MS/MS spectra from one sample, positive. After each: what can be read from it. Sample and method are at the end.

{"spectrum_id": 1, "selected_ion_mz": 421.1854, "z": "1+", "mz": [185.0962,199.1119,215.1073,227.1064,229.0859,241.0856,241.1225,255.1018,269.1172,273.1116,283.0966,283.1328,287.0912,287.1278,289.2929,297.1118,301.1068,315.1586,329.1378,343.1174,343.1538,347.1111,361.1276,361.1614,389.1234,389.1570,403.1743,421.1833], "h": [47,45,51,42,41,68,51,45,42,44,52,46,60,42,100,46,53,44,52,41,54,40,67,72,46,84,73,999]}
Unknown. Retention 9.8 min.

{"spectrum_id": 2, "selected_ion_mz": 361.1645, "z": "1+", "mz": [199.1117,213.0912,213.1274,227.1069,241.0858,241.1225,245.1173,255.1017,255.1379,259.1335,269.0811,269.1172,269.1539,273.1121,273.1488,283.0972,283.1327,287.1275,287.1635,301.1065,301.1428,301.1781,315.1578,329.1015,329.1377,329.1730,343.1524,361.1640], "h": [85,88,68,115,75,130,53,95,77,61,56,113,73,84,66,64,99,99,66,136,212,56,72,78,153,86,86,999], "ion": ["C14H15O+ (loss of C6H10O5)","C14H13O2+ (loss of C6H12O4)","C15H17O+ (loss of C5H8O5)","C15H15O2+ (loss of C5H10O4)","C15H13O3+ (loss of C5H12O3)","C16H17O2+ (loss of C4H8O4)","C15H17O3+ (loss of C5H8O3)","C16H15O3+ (loss of C4H10O3)","C17H19O2+ (loss of C3H6O4)","C16H19O3+ (loss of C4H6O3)","","C17H17O3+ (loss of C3H8O3)","C18H21O2+ (loss of C2H4O4)","C16H17O4+ (loss of C4H8O2)","C17H21O3+ (loss of C3H4O3)","C17H15O4+ (loss of C3H10O2)","C18H19O3+ (loss of C2H6O3)","C17H19O4+ (loss of C3H6O2)","","C17H17O5+ (loss of C3H8O)","C18H21O4+ (loss of C2H4O2)","","","","C19H21O5+ (loss of CH4O)","","","C20H25O6+ (precursor)"]}
Ion formula C20H25O6+; adduct and structure open. Estimated probability 1.00. Retention 10.2 min.

{"spectrum_id": 3, "selected_ion_mz": 328.2483, "z": "1+", "mz": [81.0705,95.0860,98.0969,99.0809,112.1125,123.0807,140.1071,141.0911,158.1177,176.1283,219.0364,226.1311,240.1113,240.1474,254.1268,268.1072,268.1428,282.1205,282.1571,296.0993,296.1360,300.1316,300.1656,303.3414,310.1513,310.2383,311.2216,328.2484], "h": [62,137,97,66,45,171,415,227,999,547,53,59,89,63,102,128,161,54,45,44,50,80,55,68,46,71,61,917], "ion": ["C6H9+","C7H11+","C6H12N+","C6H11O+","C7H14N+","C8H11O+","C8H14NO+ (loss of C10H20O3)","C8H13O2+ (loss of C10H21NO2)","C8H16NO2+ (loss of C10H18O2)","C8H18NO3+ (loss of C10H16O)","","","","","","","","","","","","","","","","C18H32NO3+ (loss of H2O)","C18H31O4+ (loss of NH3)","C18H34NO4+ (precursor)"]}
Ion C18H34NO4+, likely [M+H]+ of C18H33NO4; structure open. Estimated probability 0.86. Retention 9.7 min.

{"spectrum_id": 4, "selected_ion_mz": 193.1224, "z": "1+", "mz": [79.0549,81.0705,91.0548,93.0704,97.0653,105.0703,107.0859,109.0652,119.0858,121.1016,123.0807,129.0700,131.0857,133.0650,133.1013,147.0804,147.1169,149.0963,151.0755,151.1118,157.1013,161.0598,165.0547,165.0911,165.1275,175.1119,178.0779,193.1225], "h": [17,28,44,22,51,88,24,35,70,21,30,17,28,54,83,31,301,355,28,20,38,37,16,33,187,119,29,999], "ion": ["C6H7+ (loss of C6H10O2)","C6H9+ (loss of C6H8O2)","C7H7+ (loss of C5H10O2)","C7H9+ (loss of C5H8O2)","C6H9O+ (loss of C6H8O)","C8H9+ (loss of C4H8O2)","C8H11+ (loss of C4H6O2)","C7H9O+ (loss of C5H8O)","C9H11+ (loss of C3H6O2)","C9H13+ (loss of C3H4O2)","C8H11O+ (loss of C4H6O)","C10H9+ (loss of C2H8O2)","C10H11+ (loss of C2H6O2)","C9H9O+ (loss of C3H8O)","C10H13+ (loss of C2H4O2)","C10H11O+ (loss of C2H6O)","C11H15+ (loss of CH2O2)","C10H13O+ (loss of C2H4O)","C9H11O2+ (loss of C3H6)","C10H15O+ (loss of C2H2O)","C12H13+ (loss of 2 H2O)","","","C10H13O2+ (loss of C2H4)","C11H17O+ (loss of CO)","C12H15O+ (loss of H2O)","","C12H17O2+ (precursor)"]}
Ion formula C12H17O2+; adduct and structure open. Estimated probability 1.00. Retention 10.1 min.

{"spectrum_id": 5, "selected_ion_mz": 303.1591, "z": "1+", "mz": [173.0963,183.0442,183.0806,183.1169,187.1118,197.0961,197.1325,199.1118,201.0911,201.1275,211.0753,211.1117,215.1068,215.1431,225.0912,225.1273,229.0862,229.1224,243.0655,243.1017,243.1382,257.1173,257.1536,271.0964,271.1320,275.1274,285.1482,303.1586], "h": [74,87,79,91,89,88,65,61,110,68,61,88,184,66,70,73,112,155,106,290,260,94,89,145,111,86,99,999], "ion": ["C12H13O+ (loss of C6H10O3)","","C13H11O+ (loss of C5H12O3)","C14H15+ (loss of C4H8O4)","C13H15O+ (loss of C5H8O3)","C14H13O+ (loss of C4H10O3)","C15H17+ (loss of C3H6O4)","C14H15O+ (loss of C4H8O3)","C13H13O2+ (loss of C5H10O2)","C14H17O+ (loss of C4H6O3)","","C15H15O+ (loss of C3H8O3)","C14H15O2+ (loss of C4H8O2)","C15H19O+ (loss of C3H4O3)","C15H13O2+ (loss of C3H10O2)","C16H17O+ (loss of C2H6O3)","C14H13O3+ (loss of C4H10O)","C15H17O2+ (loss of C3H6O2)","","C15H15O3+ (loss of C3H8O)","C16H19O2+ (loss of C2H4O2)","C16H17O3+ (loss of C2H6O)","C17H21O2+ (loss of CH2O2)","","","C16H19O4+ (loss of C2H4)","C18H21O3+ (loss of H2O)","C18H23O4+ (precursor)"]}
Ion formula C18H23O4+; adduct and structure open. Estimated probability 0.99. Retention 10.1 min.

{"spectrum_id": 6, "selected_ion_mz": 345.1697, "z": "1+", "mz": [183.1170,197.0961,197.1326,199.1117,211.1118,225.0909,225.1274,229.1225,239.1066,239.1432,243.1018,243.1381,253.0859,253.1224,257.1174,257.1537,267.1019,267.1380,271.0965,271.1328,285.1118,285.1483,299.1276,299.1639,313.1056,313.1424,327.1584,345.1684], "h": [63,94,63,58,117,110,113,70,93,79,90,67,76,99,115,81,72,101,95,115,220,234,68,87,113,140,94,999], "ion": ["C14H15+ (loss of C6H10O5)","C14H13O+ (loss of C6H12O4)","C15H17+ (loss of C5H8O5)","C14H15O+ (loss of C6H10O4)","C15H15O+ (loss of C5H10O4)","C15H13O2+ (loss of C5H12O3)","C16H17O+ (loss of C4H8O4)","C15H17O2+ (loss of C5H8O3)","C16H15O2+ (loss of C4H10O3)","C17H19O+ (loss of C3H6O4)","C15H15O3+ (loss of C5H10O2)","C16H19O2+ (loss of C4H6O3)","","C17H17O2+ (loss of C3H8O3)","C16H17O3+ (loss of C4H8O2)","C17H21O2+ (loss of C3H4O3)","C17H15O3+ (loss of C3H10O2)","C18H19O2+ (loss of C2H6O3)","C16H15O4+ (loss of C4H10O)","C17H19O3+ (loss of C3H6O2)","C17H17O4+ (loss of C3H8O)","C18H21O3+ (loss of C2H4O2)","C18H19O4+ (loss of C2H6O)","C19H23O3+ (loss of CH2O2)","","","","C20H25O5+ (precursor)"]}
Ion formula C20H25O5+; adduct and structure open. Estimated probability 0.99. Retention 10.2 min.

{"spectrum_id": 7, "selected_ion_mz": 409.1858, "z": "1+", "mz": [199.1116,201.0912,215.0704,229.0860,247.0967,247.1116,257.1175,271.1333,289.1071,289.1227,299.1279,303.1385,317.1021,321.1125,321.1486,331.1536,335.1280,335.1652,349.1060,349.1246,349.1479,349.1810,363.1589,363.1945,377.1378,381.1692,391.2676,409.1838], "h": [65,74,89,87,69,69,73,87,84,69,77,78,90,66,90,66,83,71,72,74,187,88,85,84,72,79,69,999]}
No confident match or formula. Retention 10.0 min.

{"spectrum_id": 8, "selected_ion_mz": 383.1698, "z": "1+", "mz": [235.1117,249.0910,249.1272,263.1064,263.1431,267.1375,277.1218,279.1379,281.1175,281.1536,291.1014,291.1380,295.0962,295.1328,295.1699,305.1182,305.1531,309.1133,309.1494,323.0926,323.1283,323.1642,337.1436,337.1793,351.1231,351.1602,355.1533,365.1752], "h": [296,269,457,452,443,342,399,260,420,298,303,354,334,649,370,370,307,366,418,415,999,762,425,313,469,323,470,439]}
Not annotated. Retention 9.8 min.

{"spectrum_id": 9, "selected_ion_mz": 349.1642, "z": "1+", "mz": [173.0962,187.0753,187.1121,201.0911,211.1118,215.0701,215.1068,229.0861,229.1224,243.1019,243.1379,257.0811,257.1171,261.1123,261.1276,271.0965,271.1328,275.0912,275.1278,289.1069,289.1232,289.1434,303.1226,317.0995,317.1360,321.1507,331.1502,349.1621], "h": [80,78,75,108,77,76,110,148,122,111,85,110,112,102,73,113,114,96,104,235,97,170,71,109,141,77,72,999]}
Not annotated. Retention 9.6 min.

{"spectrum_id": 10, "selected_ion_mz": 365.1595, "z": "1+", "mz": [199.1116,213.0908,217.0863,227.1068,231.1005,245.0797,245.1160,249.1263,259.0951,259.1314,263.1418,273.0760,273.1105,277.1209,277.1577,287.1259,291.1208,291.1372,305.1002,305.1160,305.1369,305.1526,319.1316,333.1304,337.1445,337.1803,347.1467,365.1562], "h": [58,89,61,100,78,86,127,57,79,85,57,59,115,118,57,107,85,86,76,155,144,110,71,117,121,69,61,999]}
No annotation. Retention 9.7 min.

{"spectrum_id": 11, "selected_ion_mz": 195.1016, "z": "1+", "mz": [79.0548,91.0548,93.0704,107.0497,107.0859,119.0858,121.0650,121.1014,131.0857,133.1014,135.0442,135.0806,135.1169,139.0755,149.0962,152.0621,153.0547,153.0699,153.0910,163.0390,163.0755,165.0699,167.0707,167.0856,167.1067,177.0911,180.0936,195.1017], "h": [21,70,31,21,85,37,31,87,326,28,62,173,27,19,194,23,25,20,48,32,65,71,25,115,47,86,112,999], "ion": ["C6H7+ (loss of C5H8O3)","C7H7+ (loss of C4H8O3)","C7H9+ (loss of C4H6O3)","C7H7O+ (loss of C4H8O2)","C8H11+ (loss of C3H4O3)","C9H11+ (loss of C2H4O3)","C8H9O+ (loss of C3H6O2)","C9H13+ (loss of C2H2O3)","C10H11+ (loss of CH2O2 + H2O)","C10H13+ (loss of CH2O3)","C8H7O2+ (loss of C3H8O)","C9H11O+ (loss of C2H4O2)","","C8H11O2+ (loss of C3H4O)","C10H13O+ (loss of CH2O2)","","C8H9O3+ (loss of C3H6)","","C9H13O2+ (loss of C2H2O)","","C10H11O2+ (loss of CH4O)","","C9H11O3+ (loss of C2H4)","","C10H15O2+ (loss of CO)","C11H13O2+ (loss of H2O)","","C11H15O3+ (precursor)"]}
Ion formula C11H15O3+; adduct and structure open. Estimated probability 1.00. Retention 9.6 min.

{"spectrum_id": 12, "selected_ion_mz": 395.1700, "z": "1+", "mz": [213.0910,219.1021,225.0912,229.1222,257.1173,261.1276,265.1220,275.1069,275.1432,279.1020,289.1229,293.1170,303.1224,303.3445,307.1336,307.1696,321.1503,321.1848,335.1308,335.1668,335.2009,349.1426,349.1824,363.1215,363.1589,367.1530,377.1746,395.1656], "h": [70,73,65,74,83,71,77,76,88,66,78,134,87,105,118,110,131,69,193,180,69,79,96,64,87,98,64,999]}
No annotation. Retention 10.1 min.

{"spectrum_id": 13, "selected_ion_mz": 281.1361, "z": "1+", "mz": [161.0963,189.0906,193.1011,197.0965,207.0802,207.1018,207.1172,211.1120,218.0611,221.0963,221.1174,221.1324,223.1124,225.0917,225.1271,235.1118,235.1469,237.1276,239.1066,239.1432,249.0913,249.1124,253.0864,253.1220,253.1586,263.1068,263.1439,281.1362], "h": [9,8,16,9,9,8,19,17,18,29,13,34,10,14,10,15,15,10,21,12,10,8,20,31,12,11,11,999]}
No annotation. Retention 9.9 min.

{"spectrum_id": 14, "selected_ion_mz": 518.3482, "z": "1+", "mz": [81.0705,93.0705,94.0656,97.0651,107.0860,115.0390,121.1018,126.0549,135.0806,136.1124,175.0763,194.1173,218.1021,282.1217,303.3342,426.1630,434.2903,438.3373,442.1961,454.1901,456.3467,482.3274,486.1814,486.2166,500.2338,500.2951,500.3371,518.3480], "h": [10,7,10,6,7,7,7,9,9,8,8,10,14,7,29,8,9,8,6,7,15,47,15,12,7,11,292,999], "ion": ["","","","","","","","","","","","","C9H16NO5+","","","","","","","","C29H46NO3+ (loss of CH2O3)","C30H44NO4+ (loss of 2 H2O)","","","","","C30H46NO5+ (loss of H2O)","C30H48NO6+ (precursor)"]}
Best ion formula, uncertain: C30H48NO6+. Estimated probability 0.87. Retention 10.3 min.

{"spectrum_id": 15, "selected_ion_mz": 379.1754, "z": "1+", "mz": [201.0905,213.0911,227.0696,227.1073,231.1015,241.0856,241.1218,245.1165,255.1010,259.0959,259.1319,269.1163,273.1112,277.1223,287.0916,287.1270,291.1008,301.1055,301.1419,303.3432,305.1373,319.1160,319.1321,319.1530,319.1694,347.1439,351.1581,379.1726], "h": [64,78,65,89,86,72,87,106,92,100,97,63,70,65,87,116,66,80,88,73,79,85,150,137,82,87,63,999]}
No confident match or formula. Retention 10.0 min.

{"spectrum_id": 16, "selected_ion_mz": 315.1590, "z": "1+", "mz": [185.0962,195.1169,199.1116,209.0961,209.1325,211.1117,213.0910,213.1274,223.1117,227.1067,227.1430,237.1273,241.0858,241.1223,241.1587,255.0655,255.1015,255.1378,269.1176,269.1537,273.1121,283.0959,283.1328,287.1272,287.1637,297.1118,297.1483,315.1581], "h": [64,76,76,68,66,53,100,79,66,149,81,67,90,157,59,54,236,266,73,92,56,100,133,86,74,54,87,999], "ion": ["C13H13O+ (loss of C6H10O3)","C15H15+ (loss of C4H8O4)","C14H15O+ (loss of C5H8O3)","C15H13O+ (loss of C4H10O3)","C16H17+ (loss of C3H6O4)","C15H15O+ (loss of C4H8O3)","C14H13O2+ (loss of C5H10O2)","C15H17O+ (loss of C4H6O3)","C16H15O+ (loss of C3H8O3)","C15H15O2+ (loss of C4H8O2)","C16H19O+ (loss of C3H4O3)","C17H17O+ (loss of C2H6O3)","C15H13O3+ (loss of C4H10O)","C16H17O2+ (loss of C3H6O2)","C17H21O+ (loss of C2H2O3)","","C16H15O3+ (loss of C3H8O)","C17H19O2+ (loss of C2H4O2)","C17H17O3+ (loss of C2H6O)","C18H21O2+ (loss of CH2O2)","C16H17O4+ (loss of C3H6)","","C18H19O3+ (loss of CH4O)","C17H19O4+ (loss of C2H4)","C18H23O3+ (loss of CO)","","C19H21O3+ (loss of H2O)","C19H23O4+ (precursor)"]}
Ion formula C19H23O4+; adduct and structure open. May be an in-source fragment. Estimated probability 1.00. Retention 10.2 min.

{"spectrum_id": 17, "selected_ion_mz": 163.1116, "z": "1+", "mz": [55.0186,55.0550,69.0342,79.0549,81.0705,83.0497,91.0548,93.0704,95.0497,105.0703,107.0496,107.0860,109.0652,117.0702,119.0858,121.0651,121.1014,123.0807,130.0778,133.1013,135.0806,135.1170,139.9822,143.0856,145.1013,148.0882,163.1119], "h": [11,7,44,20,12,23,15,97,7,36,15,237,7,25,36,39,122,7,16,8,57,272,17,8,308,8,999], "ion": ["","","C4H5O+ (loss of C7H10)","C6H7+ (loss of C5H8O)","C6H9+ (loss of C5H6O)","C5H7O+ (loss of C6H8)","C7H7+ (loss of C4H8O)","C7H9+ (loss of C4H6O)","","C8H9+ (loss of C3H6O)","C7H7O+ (loss of C4H8)","C8H11+ (loss of C3H4O)","","C9H9+ (loss of C2H6O)","C9H11+ (loss of C2H4O)","C8H9O+ (loss of C3H6)","C9H13+ (loss of C2H2O)","","","","C9H11O+ (loss of C2H4)","C10H15+ (loss of CO)","","","C11H13+ (loss of H2O)","","C11H15O+ (precursor)"]}
Ion formula C11H15O+; adduct and structure open. Estimated probability 1.00. Retention 9.6 min.

{"spectrum_id": 18, "selected_ion_mz": 181.1223, "z": "1+", "mz": [59.0500,79.0550,81.0705,93.0705,95.0861,107.0498,107.0860,109.1017,116.9725,119.0861,121.0651,121.1015,123.0807,125.0600,135.0804,135.1170,137.1326,139.0755,145.1013,149.0598,153.0698,153.1276,163.1118,165.0705,166.0781,181.1225], "h": [6,7,13,24,29,6,54,7,6,6,34,45,18,18,7,159,8,54,35,18,8,12,141,6,21,999], "ion": ["C3H7O+ (loss of C8H10O)","C6H7+ (loss of C5H10O2)","C6H9+ (loss of C5H8O2)","C7H9+ (loss of C4H8O2)","C7H11+ (loss of C4H6O2)","C7H7O+ (loss of C4H10O)","C8H11+ (loss of C3H6O2)","C8H13+ (loss of C3H4O2)","","C9H11+ (loss of C2H6O2)","C8H9O+ (loss of C3H8O)","C9H13+ (loss of C2H4O2)","C8H11O+ (loss of C3H6O)","C7H9O2+ (loss of C4H8)","","C10H15+ (loss of CH2O2)","C10H17+ (loss of CO2)","C8H11O2+ (loss of C3H6)","C11H13+ (loss of 2 H2O)","","","C10H17O+ (loss of CO)","C11H15O+ (loss of H2O)","","","C11H17O2+ (precursor)"]}
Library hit: Dihydroactinidiolide; C11H16O2; [M+H]+; CC1(C)CCCC2(C)OC(=O)C=C12. Retention 10.0 min.

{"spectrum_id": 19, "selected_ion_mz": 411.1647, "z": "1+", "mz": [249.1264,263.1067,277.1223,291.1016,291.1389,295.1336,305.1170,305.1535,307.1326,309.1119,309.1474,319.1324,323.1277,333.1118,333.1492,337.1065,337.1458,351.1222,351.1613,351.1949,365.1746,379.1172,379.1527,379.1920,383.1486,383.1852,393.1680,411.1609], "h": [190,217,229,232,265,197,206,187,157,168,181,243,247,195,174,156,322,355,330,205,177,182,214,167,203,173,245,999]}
No confident match or formula. Retention 9.7 min.

{"spectrum_id": 20, "selected_ion_mz": 387.1799, "z": "1+", "mz": [211.1118,225.0909,225.1272,239.1065,239.1431,249.1273,253.1225,267.1019,267.1379,281.1174,281.1538,285.1123,285.1485,295.0963,295.1326,299.1275,309.1129,309.1483,313.1073,313.1424,327.1219,327.1584,341.1375,341.1735,355.1164,355.1536,369.1689,387.1799], "h": [77,70,94,89,67,65,122,124,152,135,112,83,63,100,106,104,88,100,82,112,172,206,94,76,110,139,107,999], "ion": ["C15H15O+ (loss of C7H12O5)","C15H13O2+ (loss of C7H14O4)","C16H17O+ (loss of C6H10O5)","C16H15O2+ (loss of C6H12O4)","C17H19O+ (loss of C5H8O5)","C18H17O+ (loss of C4H10O5)","C17H17O2+ (loss of C5H10O4)","C17H15O3+ (loss of C5H12O3)","C18H19O2+ (loss of C4H8O4)","C18H17O3+ (loss of C4H10O3)","C19H21O2+ (loss of C3H6O4)","C17H17O4+ (loss of C5H10O2)","C18H21O3+ (loss of C4H6O3)","","C19H19O3+ (loss of C3H8O3)","C18H19O4+ (loss of C4H8O2)","C19H17O4+ (loss of C3H10O2)","C20H21O3+ (loss of C2H6O3)","C18H17O5+ (loss of C4H10O)","","","C20H23O4+ (loss of C2H4O2)","","","","C21H23O5+ (loss of CH4O)","","C22H27O6+ (precursor)"]}
Ion formula C22H27O6+; adduct and structure open. Estimated probability 0.97. Retention 10.0 min.

{"spectrum_id": 21, "selected_ion_mz": 173.0962, "z": "1+", "mz": [67.0550,91.0548,105.0703,107.0496,115.0545,117.0702,117.1106,119.0858,129.0701,130.0780,131.0493,131.0857,131.1625,143.0857,144.0571,144.0936,145.0648,145.1013,149.9404,155.0856,158.0728,158.1091,173.0964], "h": [5,14,16,6,10,46,6,8,13,14,12,76,8,12,6,5,87,169,7,28,39,33,999], "ion": ["","C7H7+ (loss of C5H6O)","C8H9+ (loss of C4H4O)","","C9H7+ (loss of C3H6O)","C9H9+ (loss of C3H4O)","","C9H11+ (loss of C3H2O)","C10H9+ (loss of C2H4O)","","C9H7O+ (loss of C3H6)","C10H11+ (loss of C2H2O)","","C11H11+ (loss of CH2O)","","","C10H9O+ (loss of C2H4)","C11H13+ (loss of CO)","","C12H11+ (loss of H2O)","C11H10O+•","","C12H13O+ (precursor)"]}
Ion formula C12H13O+; adduct and structure open. Estimated probability 1.00. Retention 10.2 min.

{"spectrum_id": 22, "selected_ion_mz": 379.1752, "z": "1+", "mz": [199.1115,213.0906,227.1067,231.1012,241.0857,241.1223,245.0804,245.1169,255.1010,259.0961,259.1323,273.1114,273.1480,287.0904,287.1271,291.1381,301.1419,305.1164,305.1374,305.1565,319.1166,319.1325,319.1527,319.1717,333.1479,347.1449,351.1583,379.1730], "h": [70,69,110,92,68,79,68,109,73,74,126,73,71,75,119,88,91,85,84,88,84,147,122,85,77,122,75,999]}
No confident match or formula. Retention 10.2 min.

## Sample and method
Listed for the study as a whole: Synechococcus, environmental samples
Instrument: Orbitrap QExactive HF
Preparation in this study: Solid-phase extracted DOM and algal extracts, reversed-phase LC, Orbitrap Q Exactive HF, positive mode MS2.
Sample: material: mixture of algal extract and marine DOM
Dataset: DOM Interlab-LCMS 2021 - lab15
MassIVE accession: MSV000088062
